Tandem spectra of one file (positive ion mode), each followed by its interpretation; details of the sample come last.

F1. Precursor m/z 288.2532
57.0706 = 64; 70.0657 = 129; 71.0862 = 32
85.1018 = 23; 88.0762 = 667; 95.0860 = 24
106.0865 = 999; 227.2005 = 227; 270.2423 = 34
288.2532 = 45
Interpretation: Putatively Lauryl diethanolamide (C16H33NO3, [M+H]+): CCCCCCCCCCCC(=O)N(CCO)CCO Chain, branch and double-bond positions are not determined. Belongs to Fatty Acyls. Observed at 9.2 min.
Assigned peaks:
- 57.0706 = C4H9+
- 70.0657 = C4H8N+
- 71.0862 = C5H11+
- 85.1018 = C6H13+
- 88.0762 = C4H10NO+
- 95.0860 = C7H11+
- 106.0865 = C4H12NO2+
- 227.2005 = C14H27O2+ (C2H7NO lost)
- 288.2532 = precursor

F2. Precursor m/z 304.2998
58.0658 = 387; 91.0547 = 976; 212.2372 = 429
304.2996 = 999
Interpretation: Benzododecinium, CCCCCCCCCCCC[N+](C)(C)Cc1ccccc1 or a close isomer (C21H38N, [M]+). Likely class: Benzene and substituted derivatives. Observed at 8.9 min.
Structure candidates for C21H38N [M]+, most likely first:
- Benzododecinium, CCCCCCCCCCCC[N+](C)(C)Cc1ccccc1, p=97%
- none of these, p=3%
Assigned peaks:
- 58.0658 = C3H8N+
- 91.0547 = C7H7+
- 212.2372 = C14H30N+ (C7H8 lost)
- 304.2996 = precursor

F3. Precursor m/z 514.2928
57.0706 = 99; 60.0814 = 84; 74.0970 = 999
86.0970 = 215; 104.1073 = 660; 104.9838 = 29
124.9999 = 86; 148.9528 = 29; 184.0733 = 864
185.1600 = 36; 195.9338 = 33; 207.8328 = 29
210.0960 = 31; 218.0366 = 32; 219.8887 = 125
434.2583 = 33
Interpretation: Level 3: LPC 18:5 | C26H44NO7P | [M+H]+. Double-bond position and branching are not determined. Observed at 8.8 min.
Assigned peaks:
- 57.0706 = C4H9+
- 60.0814 = C3H10N+
- 74.0970 = C4H12N+
- 86.0970 = C5H12N+
- 104.1073 = C5H14NO+
- 124.9999 = C2H6O4P+
- 184.0733 = C5H15NO4P+

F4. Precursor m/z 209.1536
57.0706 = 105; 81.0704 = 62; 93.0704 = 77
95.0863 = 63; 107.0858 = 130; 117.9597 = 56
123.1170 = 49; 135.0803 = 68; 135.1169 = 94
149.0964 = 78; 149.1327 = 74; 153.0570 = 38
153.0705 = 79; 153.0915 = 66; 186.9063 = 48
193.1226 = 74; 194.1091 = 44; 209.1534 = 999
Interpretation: Ion formula C13H21O2+; adduct and structure open. Observed at 8.6 min.
Assigned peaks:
- 57.0706 = C4H9+
- 81.0704 = C6H9+
- 93.0704 = C7H9+
- 95.0863 = C7H11+
- 107.0858 = C8H11+
- 123.1170 = C9H15+ (C4H6O2 lost)
- 135.0803 = C9H11O+ (C4H10O lost)
- 135.1169 = C10H15+ (C3H6O2 lost)
- 149.0964 = C10H13O+ (C3H8O lost)
- 149.1327 = C11H17+ (C2H4O2 lost)
- 153.0915 = C9H13O2+ (C4H8 lost)
- 193.1226 = C12H17O2+ (CH4 lost)
- 209.1534 = precursor

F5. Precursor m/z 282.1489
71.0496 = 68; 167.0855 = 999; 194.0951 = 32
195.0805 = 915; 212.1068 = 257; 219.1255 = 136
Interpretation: Likely formula C18H19NO2 ([M+H]+, ion C18H20NO2+). Observed at 8.5 min.
Structure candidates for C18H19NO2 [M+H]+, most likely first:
- CCCC(=O)NC(C(=O)c1ccccc1)c1ccccc1 (in silico), p=7%
- 2-methyl-N-(2-oxo-1,2-diphenylethyl)propanamide, CC(C)C(=O)NC(C(=O)c1ccccc1)c1ccccc1, p=5%
- none of these, p=88%
Assigned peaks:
- 71.0496 = C4H7O+
- 167.0855 = C13H11+
- 195.0805 = C14H11O+ (C4H9NO lost)
- 212.1068 = C14H14NO+ (C4H6O lost)
- 219.1255 = C13H17NO2+•

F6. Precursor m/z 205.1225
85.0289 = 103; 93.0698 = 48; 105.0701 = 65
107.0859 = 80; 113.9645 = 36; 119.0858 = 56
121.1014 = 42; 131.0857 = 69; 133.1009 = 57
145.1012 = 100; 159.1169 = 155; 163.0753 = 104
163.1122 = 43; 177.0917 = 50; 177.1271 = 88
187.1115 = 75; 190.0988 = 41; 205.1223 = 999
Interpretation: Ion formula C13H17O2+; adduct and structure open. Observed at 8.5 min.
Assigned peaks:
- 85.0289 = C4H5O2+
- 93.0698 = C7H9+
- 105.0701 = C8H9+
- 107.0859 = C8H11+ (C5H6O2 lost)
- 119.0858 = C9H11+ (C4H6O2 lost)
- 121.1014 = C9H13+ (C4H4O2 lost)
- 131.0857 = C10H11+ (C3H6O2 lost)
- 133.1009 = C10H13+ (C3H4O2 lost)
- 145.1012 = C11H13+ (C2H4O2 lost)
- 159.1169 = C12H15+ (CH2O2 lost)
- 163.0753 = C10H11O2+ (C3H6 lost)
- 163.1122 = C11H15O+ (C2H2O lost)
- 177.0917 = C11H13O2+ (C2H4 lost)
- 177.1271 = C12H17O+ (CO lost)
- 187.1115 = C13H15O+ (H2O lost)
- 190.0988 = C12H14O2+•
- 205.1223 = precursor

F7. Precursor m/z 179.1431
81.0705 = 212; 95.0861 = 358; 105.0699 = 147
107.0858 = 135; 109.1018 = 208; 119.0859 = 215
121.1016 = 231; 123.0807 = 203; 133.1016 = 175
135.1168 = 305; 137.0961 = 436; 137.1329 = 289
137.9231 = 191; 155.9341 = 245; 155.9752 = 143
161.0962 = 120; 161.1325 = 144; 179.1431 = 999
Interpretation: Likely formula C12H18O ([M+H]+, ion C12H19O+). Observed at 9.3 min.
Assigned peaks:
- 81.0705 = C6H9+ (C6H10O lost)
- 95.0861 = C7H11+ (C5H8O lost)
- 105.0699 = C8H9+ (C4H10O lost)
- 107.0858 = C8H11+ (C4H8O lost)
- 109.1018 = C8H13+ (C4H6O lost)
- 119.0859 = C9H11+ (C3H8O lost)
- 121.1016 = C9H13+ (C3H6O lost)
- 123.0807 = C8H11O+ (C4H8 lost)
- 133.1016 = C10H13+ (C2H6O lost)
- 135.1168 = C10H15+ (C2H4O lost)
- 137.0961 = C9H13O+ (C3H6 lost)
- 137.1329 = C10H17+ (C2H2O lost)
- 161.1325 = C12H17+ (H2O lost)
- 179.1431 = precursor

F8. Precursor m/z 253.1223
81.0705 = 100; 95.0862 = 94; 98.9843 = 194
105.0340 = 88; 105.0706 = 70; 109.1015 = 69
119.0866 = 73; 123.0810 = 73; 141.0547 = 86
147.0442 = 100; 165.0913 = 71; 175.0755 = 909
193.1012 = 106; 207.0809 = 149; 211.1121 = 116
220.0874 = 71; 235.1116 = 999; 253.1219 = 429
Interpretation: Likely formula C17H16O2 ([M+H]+, ion C17H17O2+). Observed at 9.3 min.
Assigned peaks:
- 81.0705 = C6H9+
- 95.0862 = C7H11+
- 105.0340 = C7H5O+
- 105.0706 = C8H9+
- 119.0866 = C9H11+
- 123.0810 = C8H11O+
- 147.0442 = C9H7O2+
- 165.0913 = C10H13O2+ (C7H4 lost)
- 175.0755 = C11H11O2+ (C6H6 lost)
- 193.1012 = C15H13+ (C2H4O2 lost)
- 207.0809 = C15H11O+ (C2H6O lost)
- 211.1121 = C15H15O+ (C2H2O lost)
- 235.1116 = C17H15O+ (H2O lost)
- 253.1219 = precursor

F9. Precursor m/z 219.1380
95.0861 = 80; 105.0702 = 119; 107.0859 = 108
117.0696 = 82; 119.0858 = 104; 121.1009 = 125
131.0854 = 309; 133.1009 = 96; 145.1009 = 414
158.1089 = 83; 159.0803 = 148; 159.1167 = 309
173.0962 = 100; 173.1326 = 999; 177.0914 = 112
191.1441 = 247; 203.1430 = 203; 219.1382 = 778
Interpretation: Ion formula C14H19O2+; adduct and structure open. Observed at 9.1 min.
Assigned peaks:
- 95.0861 = C7H11+
- 105.0702 = C8H9+
- 107.0859 = C8H11+
- 117.0696 = C9H9+
- 119.0858 = C9H11+
- 121.1009 = C9H13+ (C5H6O2 lost)
- 131.0854 = C10H11+ (C4H8O2 lost)
- 133.1009 = C10H13+ (C4H6O2 lost)
- 145.1009 = C11H13+ (C3H6O2 lost)
- 159.0803 = C11H11O+ (C3H8O lost)
- 159.1167 = C12H15+ (C2H4O2 lost)
- 173.0962 = C12H13O+ (C2H6O lost)
- 173.1326 = C13H17+ (CH2O2 lost)
- 177.0914 = C11H13O2+ (C3H6 lost)
- 191.1441 = C13H19O+ (CO lost)
- 219.1382 = precursor

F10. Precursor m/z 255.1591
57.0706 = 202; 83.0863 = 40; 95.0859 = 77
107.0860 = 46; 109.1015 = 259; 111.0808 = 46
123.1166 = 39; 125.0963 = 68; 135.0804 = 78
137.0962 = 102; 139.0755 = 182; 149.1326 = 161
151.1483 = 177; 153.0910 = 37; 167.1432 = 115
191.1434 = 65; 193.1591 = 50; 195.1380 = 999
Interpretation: Likely formula C14H22O4 ([M+H]+, ion C14H23O4+). Observed at 7.7 min.
Assigned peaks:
- 57.0706 = C4H9+
- 95.0859 = C7H11+
- 107.0860 = C8H11+
- 109.1015 = C8H13+
- 111.0808 = C7H11O+
- 125.0963 = C8H13O+
- 135.0804 = C9H11O+
- 137.0962 = C9H13O+
- 139.0755 = C8H11O2+
- 149.1326 = C11H17+
- 151.1483 = C11H19+
- 167.1432 = C11H19O+ (C3H4O3 lost)
- 191.1434 = C13H19O+ (CH2O2 + H2O lost)
- 193.1591 = C13H21O+ (CH2O3 lost)
- 195.1380 = C12H19O2+ (C2H4O2 lost)

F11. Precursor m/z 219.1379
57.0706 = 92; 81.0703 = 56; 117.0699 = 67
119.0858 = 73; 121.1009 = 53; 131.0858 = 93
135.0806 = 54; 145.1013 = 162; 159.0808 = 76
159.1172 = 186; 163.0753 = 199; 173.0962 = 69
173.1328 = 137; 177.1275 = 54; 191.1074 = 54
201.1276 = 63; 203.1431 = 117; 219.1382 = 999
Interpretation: Ion formula C14H19O2+; adduct and structure open. Observed at 8.1 min.
Assigned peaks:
- 57.0706 = C4H9+
- 81.0703 = C6H9+
- 117.0699 = C9H9+
- 119.0858 = C9H11+
- 121.1009 = C9H13+ (C5H6O2 lost)
- 131.0858 = C10H11+ (C4H8O2 lost)
- 135.0806 = C9H11O+ (C5H8O lost)
- 145.1013 = C11H13+ (C3H6O2 lost)
- 159.0808 = C11H11O+ (C3H8O lost)
- 159.1172 = C12H15+ (C2H4O2 lost)
- 163.0753 = C10H11O2+ (C4H8 lost)
- 173.0962 = C12H13O+ (C2H6O lost)
- 173.1328 = C13H17+ (CH2O2 lost)
- 177.1275 = C12H17O+ (C2H2O lost)
- 191.1074 = C12H15O2+ (C2H4 lost)
- 201.1276 = C14H17O+ (H2O lost)
- 219.1382 = precursor

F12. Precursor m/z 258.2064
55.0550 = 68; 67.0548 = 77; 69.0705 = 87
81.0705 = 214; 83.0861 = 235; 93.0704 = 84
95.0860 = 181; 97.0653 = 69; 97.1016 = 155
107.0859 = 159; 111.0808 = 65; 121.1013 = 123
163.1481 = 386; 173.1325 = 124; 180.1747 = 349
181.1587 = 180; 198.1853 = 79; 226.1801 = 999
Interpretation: Likely formula C14H27NO3 ([M+H]+, ion C14H28NO3+). Likely class: Fatty Acyls. Observed at 8.5 min.
Structure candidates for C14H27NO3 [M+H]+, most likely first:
- COC(=O)CCCCCCCCCCCC(N)=O (in silico), p=9%
- 14-amino-14-oxotetradecanoic acid, NC(=O)CCCCCCCCCCCCC(=O)O (in silico), p=3%
- none of these, p=88%
Assigned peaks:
- 55.0550 = C4H7+
- 67.0548 = C5H7+
- 69.0705 = C5H9+
- 81.0705 = C6H9+
- 83.0861 = C6H11+
- 93.0704 = C7H9+
- 95.0860 = C7H11+
- 97.0653 = C6H9O+
- 97.1016 = C7H13+
- 107.0859 = C8H11+
- 111.0808 = C7H11O+
- 121.1013 = C9H13+
- 163.1481 = C12H19+ (C2H9NO3 lost)
- 173.1325 = C13H17+ (CH11NO3 lost)
- 180.1747 = C12H22N+ (C2H6O3 lost)
- 181.1587 = C12H21O+ (C2H7NO2 lost)
- 198.1853 = C12H24NO+ (C2H4O2 lost)
- 226.1801 = C13H24NO2+ (CH4O lost)

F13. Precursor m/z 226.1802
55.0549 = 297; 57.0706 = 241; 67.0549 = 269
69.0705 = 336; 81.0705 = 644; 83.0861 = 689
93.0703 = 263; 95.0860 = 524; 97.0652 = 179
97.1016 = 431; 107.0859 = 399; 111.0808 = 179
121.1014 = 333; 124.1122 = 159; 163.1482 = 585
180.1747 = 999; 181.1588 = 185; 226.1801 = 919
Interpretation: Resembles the [M+H-H2O]+ spectrum of FA 13:1;O2 (m/z 227.1642); the precursor differs by +HN -O. Ion formula C13H24NO2+. Probably O replaced by NH (such as acid to amide); the site is not known. The formula is firmer than the structure. Co-elutes with F12, which gives this ion as a fragment: possibly formed in the source. Observed at 8.5 min.
Assigned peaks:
- 55.0549 = C4H7+
- 57.0706 = C4H9+
- 67.0549 = C5H7+
- 69.0705 = C5H9+
- 81.0705 = C6H9+
- 83.0861 = C6H11+
- 93.0703 = C7H9+
- 95.0860 = C7H11+
- 97.0652 = C6H9O+
- 97.1016 = C7H13+
- 107.0859 = C8H11+
- 111.0808 = C7H11O+
- 121.1014 = C9H13+
- 124.1122 = C8H14N+
- 163.1482 = C12H19+ (CH5NO2 lost)
- 180.1747 = C12H22N+ (CH2O2 lost)
- 181.1588 = C12H21O+ (CH3NO lost)
- 226.1801 = precursor

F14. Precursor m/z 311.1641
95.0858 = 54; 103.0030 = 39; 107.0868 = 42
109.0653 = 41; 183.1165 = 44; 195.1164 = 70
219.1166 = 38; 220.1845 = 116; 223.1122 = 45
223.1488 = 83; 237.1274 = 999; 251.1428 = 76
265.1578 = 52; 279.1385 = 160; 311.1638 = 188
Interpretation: Ion formula C20H23O3+; adduct and structure open. Observed at 9.2 min.
Assigned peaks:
- 95.0858 = C7H11+
- 107.0868 = C8H11+
- 109.0653 = C7H9O+
- 183.1165 = C14H15+
- 223.1122 = C16H15O+ (C4H8O2 lost)
- 223.1488 = C17H19+ (C3H4O3 lost)
- 237.1274 = C17H17O+ (C3H6O2 lost)
- 251.1428 = C18H19O+ (C2H4O2 lost)
- 279.1385 = C19H19O2+ (CH4O lost)
- 311.1638 = precursor

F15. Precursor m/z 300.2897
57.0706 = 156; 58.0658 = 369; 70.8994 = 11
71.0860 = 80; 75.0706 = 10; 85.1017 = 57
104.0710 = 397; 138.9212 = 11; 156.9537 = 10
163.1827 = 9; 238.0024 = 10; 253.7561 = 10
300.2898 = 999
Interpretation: Ion formula C18H38NO2+; adduct and structure open. Observed at 9.3 min.
Structure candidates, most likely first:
- laurcetium, CCCCCCCCCCCC[N+](C)(C)CC(=O)OCC as [M]+, p=6%
- carboxymethyl-dimethyl-tetradecylazanium, CCCCCCCCCCCCCC[N+](C)(C)CC(=O)O as [M+H]+, p=4%
- none of these, p=90%
Assigned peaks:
- 57.0706 = C4H9+
- 58.0658 = C3H8N+
- 71.0860 = C5H11+
- 85.1017 = C6H13+
- 104.0710 = C4H10NO2+
- 300.2898 = precursor

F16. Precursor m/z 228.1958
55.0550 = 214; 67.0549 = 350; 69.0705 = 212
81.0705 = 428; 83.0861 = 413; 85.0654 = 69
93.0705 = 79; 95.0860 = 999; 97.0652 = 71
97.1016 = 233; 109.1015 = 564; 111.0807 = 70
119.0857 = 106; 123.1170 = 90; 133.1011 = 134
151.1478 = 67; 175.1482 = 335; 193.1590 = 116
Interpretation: Ion formula C13H26NO2+; adduct and structure open. Likely class: Fatty Acyls. Observed at 8.7 min.
Assigned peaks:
- 55.0550 = C4H7+
- 67.0549 = C5H7+
- 69.0705 = C5H9+
- 81.0705 = C6H9+
- 83.0861 = C6H11+
- 85.0654 = C5H9O+
- 93.0705 = C7H9+
- 95.0860 = C7H11+
- 97.0652 = C6H9O+
- 97.1016 = C7H13+
- 109.1015 = C8H13+
- 111.0807 = C7H11O+
- 119.0857 = C9H11+
- 123.1170 = C9H15+
- 133.1011 = C10H13+ (C3H13NO2 lost)
- 151.1478 = C11H19+ (C2H7NO2 lost)
- 175.1482 = C13H19+ (2 H2O + NH3 lost)
- 193.1590 = C13H21O+ (H2O + NH3 lost)

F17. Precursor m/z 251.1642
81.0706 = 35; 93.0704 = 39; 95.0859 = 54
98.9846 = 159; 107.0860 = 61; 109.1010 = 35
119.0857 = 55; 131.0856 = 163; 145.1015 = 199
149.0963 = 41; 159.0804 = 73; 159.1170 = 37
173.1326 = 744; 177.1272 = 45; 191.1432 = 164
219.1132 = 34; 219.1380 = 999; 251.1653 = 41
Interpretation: Likely formula C15H22O3 ([M+H]+, ion C15H23O3+). Observed at 9.0 min.
Assigned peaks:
- 95.0859 = C7H11+
- 107.0860 = C8H11+
- 119.0857 = C9H11+
- 131.0856 = C10H11+
- 145.1015 = C11H13+
- 149.0963 = C10H13O+
- 173.1326 = C13H17+ (C2H6O3 lost)
- 177.1272 = C12H17O+ (C3H6O2 lost)
- 191.1432 = C13H19O+ (C2H4O2 lost)
- 219.1380 = C14H19O2+ (CH4O lost)
- 251.1653 = precursor

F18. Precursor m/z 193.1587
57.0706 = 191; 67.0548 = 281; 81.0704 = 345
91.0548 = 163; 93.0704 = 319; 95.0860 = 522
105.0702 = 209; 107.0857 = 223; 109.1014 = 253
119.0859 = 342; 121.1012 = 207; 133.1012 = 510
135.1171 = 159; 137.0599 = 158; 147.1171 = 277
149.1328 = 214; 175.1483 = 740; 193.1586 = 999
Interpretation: Ion formula C13H21O+; adduct and structure open. May be an in-source fragment. Observed at 8.7 min.
Assigned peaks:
- 57.0706 = C4H9+
- 67.0548 = C5H7+
- 81.0704 = C6H9+
- 91.0548 = C7H7+
- 93.0704 = C7H9+
- 95.0860 = C7H11+ (C6H10O lost)
- 105.0702 = C8H9+ (C5H12O lost)
- 107.0857 = C8H11+ (C5H10O lost)
- 109.1014 = C8H13+ (C5H8O lost)
- 119.0859 = C9H11+ (C4H10O lost)
- 121.1012 = C9H13+ (C4H8O lost)
- 133.1012 = C10H13+ (C3H8O lost)
- 135.1171 = C10H15+ (C3H6O lost)
- 147.1171 = C11H15+ (C2H6O lost)
- 149.1328 = C11H17+ (C2H4O lost)
- 175.1483 = C13H19+ (H2O lost)
- 193.1586 = precursor

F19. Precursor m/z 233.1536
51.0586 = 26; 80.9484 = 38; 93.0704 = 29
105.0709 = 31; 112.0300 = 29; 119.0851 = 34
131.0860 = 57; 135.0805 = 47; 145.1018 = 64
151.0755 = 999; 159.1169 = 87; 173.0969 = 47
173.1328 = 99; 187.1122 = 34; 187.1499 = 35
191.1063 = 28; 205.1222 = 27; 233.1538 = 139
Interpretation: Ion formula C15H21O2+; adduct and structure open. Observed at 9.1 min.
Structure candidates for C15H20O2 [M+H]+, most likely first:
- Helenine, C=C1C(=O)OC2CC3(C)CCCC(C)C3=CC12, p=28%
- none of these, p=72%
Assigned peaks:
- 131.0860 = C10H11+
- 135.0805 = C9H11O+ (C6H10O lost)
- 145.1018 = C11H13+ (C4H8O2 lost)
- 151.0755 = C9H11O2+ (C6H10 lost)
- 159.1169 = C12H15+ (C3H6O2 lost)
- 173.0969 = C12H13O+ (C3H8O lost)
- 173.1328 = C13H17+ (C2H4O2 lost)
- 233.1538 = precursor

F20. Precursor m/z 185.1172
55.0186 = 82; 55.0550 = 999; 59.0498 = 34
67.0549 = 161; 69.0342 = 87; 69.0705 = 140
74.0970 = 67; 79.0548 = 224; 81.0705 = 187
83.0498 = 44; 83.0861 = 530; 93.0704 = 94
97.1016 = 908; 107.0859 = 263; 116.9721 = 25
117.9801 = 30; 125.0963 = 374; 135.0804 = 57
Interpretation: Ion formula C10H17O3+; adduct and structure open. Observed at 8.5 min.
Assigned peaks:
- 55.0186 = C3H3O+
- 55.0550 = C4H7+
- 67.0549 = C5H7+
- 69.0342 = C4H5O+
- 69.0705 = C5H9+
- 79.0548 = C6H7+
- 81.0705 = C6H9+
- 83.0498 = C5H7O+
- 83.0861 = C6H11+
- 93.0704 = C7H9+ (C3H8O3 lost)
- 97.1016 = C7H13+ (C3H4O3 lost)
- 107.0859 = C8H11+ (C2H6O3 lost)
- 125.0963 = C8H13O+ (C2H4O2 lost)
- 135.0804 = C9H11O+ (CH6O2 lost)

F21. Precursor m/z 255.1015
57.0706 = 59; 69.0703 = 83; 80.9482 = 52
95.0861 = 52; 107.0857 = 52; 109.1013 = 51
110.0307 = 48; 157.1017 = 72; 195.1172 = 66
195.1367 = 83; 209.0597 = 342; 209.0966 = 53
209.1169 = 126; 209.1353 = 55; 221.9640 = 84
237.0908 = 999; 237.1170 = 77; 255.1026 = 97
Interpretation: Likely formula C16H14O3 ([M+H]+, ion C16H15O3+). Observed at 8.6 min.
Assigned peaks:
- 57.0706 = C4H9+
- 69.0703 = C5H9+
- 107.0857 = C8H11+
- 157.1017 = C12H13+ (C4H2O3 lost)
- 209.0597 = C14H9O2+ (C2H6O lost)
- 209.0966 = C15H13O+ (CH2O2 lost)
- 237.0908 = C16H13O2+ (H2O lost)
- 255.1026 = precursor

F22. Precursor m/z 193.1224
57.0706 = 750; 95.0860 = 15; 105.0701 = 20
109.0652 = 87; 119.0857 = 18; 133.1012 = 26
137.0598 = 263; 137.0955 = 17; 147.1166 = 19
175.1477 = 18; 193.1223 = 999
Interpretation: Likely formula C12H16O2 ([M+H]+, ion C12H17O2+). Likely class: Benzene and substituted derivatives. Observed at 8.6 min.
Structure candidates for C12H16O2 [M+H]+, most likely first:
- 3-tert-butyl-4-methoxybenzaldehyde, COc1ccc(C=O)cc1C(C)(C)C, p=10%
- 5-tert-butyl-2-methoxybenzaldehyde, COc1ccc(C(C)(C)C)cc1C=O, p=5%
- none of these, p=85%
Assigned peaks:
- 57.0706 = C4H9+
- 109.0652 = C7H9O+ (C5H8O lost)
- 137.0598 = C8H9O2+ (C4H8 lost)
- 193.1223 = precursor

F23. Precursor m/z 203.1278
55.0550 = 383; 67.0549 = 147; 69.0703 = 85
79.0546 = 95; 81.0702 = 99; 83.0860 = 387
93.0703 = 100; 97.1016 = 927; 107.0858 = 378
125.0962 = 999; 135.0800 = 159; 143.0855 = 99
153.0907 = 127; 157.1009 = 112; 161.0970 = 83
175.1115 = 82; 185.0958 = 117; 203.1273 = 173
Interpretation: Ion formula C10H19O4+; adduct and structure open. May be an in-source fragment. Observed at 8.6 min.
Assigned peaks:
- 55.0550 = C4H7+
- 67.0549 = C5H7+
- 69.0703 = C5H9+
- 79.0546 = C6H7+
- 81.0702 = C6H9+
- 83.0860 = C6H11+
- 93.0703 = C7H9+
- 97.1016 = C7H13+
- 107.0858 = C8H11+ (C2H8O4 lost)
- 125.0962 = C8H13O+ (C2H6O3 lost)
- 135.0800 = C9H11O+ (CH8O3 lost)
- 153.0907 = C9H13O2+ (CH6O2 lost)
- 203.1273 = precursor

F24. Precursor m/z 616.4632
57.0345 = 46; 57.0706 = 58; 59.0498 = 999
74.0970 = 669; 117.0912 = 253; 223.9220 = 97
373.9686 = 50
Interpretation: Ion formula C30H66NO11+; adduct and structure open. Likely class: Organooxygen compounds. Observed at 8.3 min.
Assigned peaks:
- 57.0345 = C3H5O+
- 57.0706 = C4H9+
- 59.0498 = C3H7O+
- 117.0912 = C6H13O2+

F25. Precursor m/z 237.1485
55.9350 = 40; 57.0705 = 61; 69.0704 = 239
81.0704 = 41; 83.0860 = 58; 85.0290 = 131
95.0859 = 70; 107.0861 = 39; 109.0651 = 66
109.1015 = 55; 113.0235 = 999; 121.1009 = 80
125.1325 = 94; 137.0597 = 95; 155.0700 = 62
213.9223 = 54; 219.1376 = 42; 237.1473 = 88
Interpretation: Ion formula C14H21O3+; adduct and structure open. Observed at 8.7 min.
Assigned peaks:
- 57.0705 = C4H9+
- 69.0704 = C5H9+
- 81.0704 = C6H9+
- 83.0860 = C6H11+
- 85.0290 = C4H5O2+
- 95.0859 = C7H11+
- 109.0651 = C7H9O+
- 109.1015 = C8H13+
- 113.0235 = C5H5O3+
- 121.1009 = C9H13+
- 125.1325 = C9H17+
- 137.0597 = C8H9O2+
- 155.0700 = C8H11O3+ (C6H10 lost)
- 219.1376 = C14H19O2+ (H2O lost)
- 237.1473 = precursor

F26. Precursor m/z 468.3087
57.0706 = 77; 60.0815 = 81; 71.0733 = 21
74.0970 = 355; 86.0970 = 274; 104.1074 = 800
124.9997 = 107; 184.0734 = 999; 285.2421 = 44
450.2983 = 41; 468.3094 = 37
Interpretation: LPC 14:0, C22H46NO7P, [M+H]+; lysophosphatidylcholine by its class-specific fragments. Observed at 9.2 min.
Assigned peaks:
- 57.0706 = C4H9+
- 60.0815 = C3H10N+
- 74.0970 = C4H12N+
- 86.0970 = C5H12N+
- 104.1074 = C5H14NO+
- 124.9997 = C2H6O4P+
- 184.0734 = C5H15NO4P+
- 450.2983 = C22H45NO6P+ (H2O lost)
- 468.3094 = precursor

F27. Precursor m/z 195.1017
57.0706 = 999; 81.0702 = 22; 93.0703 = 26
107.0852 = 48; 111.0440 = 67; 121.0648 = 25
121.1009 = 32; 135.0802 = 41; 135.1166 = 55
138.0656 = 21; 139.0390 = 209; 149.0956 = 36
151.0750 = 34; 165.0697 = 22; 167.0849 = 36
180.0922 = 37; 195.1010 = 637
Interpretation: Likely formula C11H14O3 ([M+H]+, ion C11H15O3+). Observed at 7.6 min.
Assigned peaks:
- 57.0706 = C4H9+
- 107.0852 = C8H11+ (C3H4O3 lost)
- 111.0440 = C6H7O2+ (C5H8O lost)
- 135.0802 = C9H11O+ (C2H4O2 lost)
- 139.0390 = C7H7O3+ (C4H8 lost)
- 195.1010 = precursor

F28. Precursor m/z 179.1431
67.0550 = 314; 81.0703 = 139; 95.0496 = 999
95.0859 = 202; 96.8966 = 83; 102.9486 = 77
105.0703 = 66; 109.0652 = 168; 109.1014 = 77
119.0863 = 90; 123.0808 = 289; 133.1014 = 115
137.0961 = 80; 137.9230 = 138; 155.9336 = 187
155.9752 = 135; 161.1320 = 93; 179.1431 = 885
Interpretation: Ion formula C12H19O+; adduct and structure open. Observed at 8.8 min.
Assigned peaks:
- 67.0550 = C5H7+
- 81.0703 = C6H9+ (C6H10O lost)
- 95.0496 = C6H7O+ (C6H12 lost)
- 95.0859 = C7H11+ (C5H8O lost)
- 105.0703 = C8H9+ (C4H10O lost)
- 109.0652 = C7H9O+ (C5H10 lost)
- 109.1014 = C8H13+ (C4H6O lost)
- 119.0863 = C9H11+ (C3H8O lost)
- 123.0808 = C8H11O+ (C4H8 lost)
- 133.1014 = C10H13+ (C2H6O lost)
- 137.0961 = C9H13O+ (C3H6 lost)
- 161.1320 = C12H17+ (H2O lost)
- 179.1431 = precursor

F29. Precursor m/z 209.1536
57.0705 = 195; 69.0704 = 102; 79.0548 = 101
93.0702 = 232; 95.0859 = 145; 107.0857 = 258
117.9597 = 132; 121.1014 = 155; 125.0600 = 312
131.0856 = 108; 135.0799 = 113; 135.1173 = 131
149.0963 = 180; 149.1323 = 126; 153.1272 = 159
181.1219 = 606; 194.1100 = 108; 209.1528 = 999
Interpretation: Ion formula C13H21O2+; adduct and structure open. Observed at 9.0 min.
Assigned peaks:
- 57.0705 = C4H9+
- 69.0704 = C5H9+
- 79.0548 = C6H7+
- 93.0702 = C7H9+
- 95.0859 = C7H11+
- 107.0857 = C8H11+
- 121.1014 = C9H13+ (C4H8O2 lost)
- 125.0600 = C7H9O2+ (C6H12 lost)
- 131.0856 = C10H11+ (C3H10O2 lost)
- 135.0799 = C9H11O+ (C4H10O lost)
- 135.1173 = C10H15+ (C3H6O2 lost)
- 149.0963 = C10H13O+ (C3H8O lost)
- 149.1323 = C11H17+ (C2H4O2 lost)
- 153.1272 = C10H17O+ (C3H4O lost)
- 181.1219 = C11H17O2+ (C2H4 lost)
- 209.1528 = precursor

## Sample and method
Source given for the study: environmental samples
Acquired on: Q Exactive
Setting: CTD cast seawater
Method: LC-MS/MS positive mode, Q Exactive
Material: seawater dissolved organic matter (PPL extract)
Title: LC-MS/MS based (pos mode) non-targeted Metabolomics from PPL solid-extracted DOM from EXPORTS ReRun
